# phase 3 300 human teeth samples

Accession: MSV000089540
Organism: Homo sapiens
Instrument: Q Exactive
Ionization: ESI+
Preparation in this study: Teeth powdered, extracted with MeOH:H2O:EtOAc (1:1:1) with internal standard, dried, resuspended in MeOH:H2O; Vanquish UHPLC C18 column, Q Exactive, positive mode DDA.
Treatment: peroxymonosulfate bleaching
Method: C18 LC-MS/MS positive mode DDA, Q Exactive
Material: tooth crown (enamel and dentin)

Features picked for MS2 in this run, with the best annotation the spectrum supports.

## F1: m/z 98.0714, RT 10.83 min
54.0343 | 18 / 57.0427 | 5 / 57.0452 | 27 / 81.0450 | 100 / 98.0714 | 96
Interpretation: Ion C4H8N3+, likely [M+H]+ of C4H7N3; structure open. Confidence 0.97.
Fragment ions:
- m/z 54.0343 C3H4N+ (loss of CH4N2)
- m/z 57.0452 C2H5N2+ (loss of C2H3N)
- m/z 81.0450 C4H5N2+ (loss of NH3)
- m/z 98.0714 C4H8N3+ precursor

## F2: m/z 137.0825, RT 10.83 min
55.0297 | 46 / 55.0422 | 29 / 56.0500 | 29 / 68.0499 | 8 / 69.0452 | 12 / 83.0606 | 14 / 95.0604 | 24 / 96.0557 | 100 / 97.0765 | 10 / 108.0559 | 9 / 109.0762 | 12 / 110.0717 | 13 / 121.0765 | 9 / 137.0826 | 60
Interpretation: The ion is C6H9N4+. Confidence 0.99.
Fragment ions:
- m/z 55.0297 C2H3N2+ (loss of C4H6N2)
- m/z 56.0500 C3H6N+ (loss of C3H3N3)
- m/z 68.0499 C4H6N+ (loss of C2H3N3)
- m/z 69.0452 C3H5N2+ (loss of C3H4N2)
- m/z 83.0606 C4H7N2+ (loss of C2H2N2)
- m/z 95.0604 C5H7N2+ (loss of CH2N2)
- m/z 96.0557 C4H6N3+ (loss of C2H3N)
- m/z 97.0765 C5H9N2+ (loss of CN2)
- m/z 108.0559 C5H6N3+ (loss of CH3N)
- m/z 110.0717 C5H8N3+ (loss of HCN)
- m/z 137.0826 C6H9N4+ precursor

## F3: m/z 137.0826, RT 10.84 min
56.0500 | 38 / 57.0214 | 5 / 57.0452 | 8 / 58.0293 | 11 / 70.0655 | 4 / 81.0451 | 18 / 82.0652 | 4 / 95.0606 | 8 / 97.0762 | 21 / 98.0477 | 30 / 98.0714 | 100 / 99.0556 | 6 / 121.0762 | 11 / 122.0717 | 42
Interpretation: The ion is C6H9N4+. Confidence 0.99.
Fragment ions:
- m/z 56.0500 C3H6N+ (loss of C3H3N3)
- m/z 57.0452 C2H5N2+ (loss of C4H4N2)
- m/z 70.0655 C4H8N+ (loss of C2HN3)
- m/z 81.0451 C4H5N2+ (loss of C2H4N2)
- m/z 82.0652 C5H8N+ (loss of CHN3)
- m/z 95.0606 C5H7N2+ (loss of CH2N2)
- m/z 97.0762 C5H9N2+ (loss of CN2)
- m/z 98.0714 C4H8N3+ (loss of C2HN)

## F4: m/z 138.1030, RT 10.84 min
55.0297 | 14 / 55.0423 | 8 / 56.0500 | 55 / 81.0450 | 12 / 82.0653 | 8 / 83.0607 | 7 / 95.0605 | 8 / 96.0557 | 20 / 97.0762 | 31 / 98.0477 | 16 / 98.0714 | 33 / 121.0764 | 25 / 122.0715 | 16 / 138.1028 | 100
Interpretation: The ion is C7H12N3+. Confidence 0.99.
Fragment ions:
- m/z 55.0297 C2H3N2+ (loss of C5H9N)
- m/z 56.0500 C3H6N+ (loss of C4H6N2)
- m/z 81.0450 C4H5N2+ (loss of C3H7N)
- m/z 82.0653 C5H8N+ (loss of C2H4N2)
- m/z 83.0607 C4H7N2+ (loss of C3H5N)
- m/z 95.0605 C5H7N2+ (loss of C2H5N)
- m/z 96.0557 C4H6N3+ (loss of C3H6)
- m/z 97.0762 C5H9N2+ (loss of C2H3N)
- m/z 98.0714 C4H8N3+ (loss of C3H4)
- m/z 121.0764 C7H9N2+ (loss of NH3)
- m/z 122.0715 C6H8N3+ (loss of CH4)
- m/z 138.1028 C7H12N3+ precursor

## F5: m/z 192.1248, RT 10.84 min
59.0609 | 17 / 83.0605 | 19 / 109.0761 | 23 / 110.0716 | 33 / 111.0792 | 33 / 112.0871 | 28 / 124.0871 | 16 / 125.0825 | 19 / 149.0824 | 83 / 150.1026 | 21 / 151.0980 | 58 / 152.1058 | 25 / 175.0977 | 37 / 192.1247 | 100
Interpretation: The ion is C9H14N5+. Confidence 0.98.
Fragment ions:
- m/z 59.0609 C2H7N2+ (loss of C7H7N3)
- m/z 83.0605 C4H7N2+ (loss of C5H7N3)
- m/z 109.0761 C6H9N2+ (loss of C3H5N3)
- m/z 110.0716 C5H8N3+ (loss of C4H6N2)
- m/z 112.0871 C5H10N3+ (loss of C4H4N2)
- m/z 124.0871 C6H10N3+ (loss of C3H4N2)
- m/z 125.0825 C5H9N4+ (loss of C4H5N)
- m/z 149.0824 C7H9N4+ (loss of C2H5N)
- m/z 150.1026 C8H12N3+ (loss of CH2N2)
- m/z 151.0980 C7H11N4+ (loss of C2H3N)
- m/z 152.1058 C7H12N4+•
- m/z 175.0977 C9H11N4+ (loss of NH3)
- m/z 192.1247 C9H14N5+ precursor
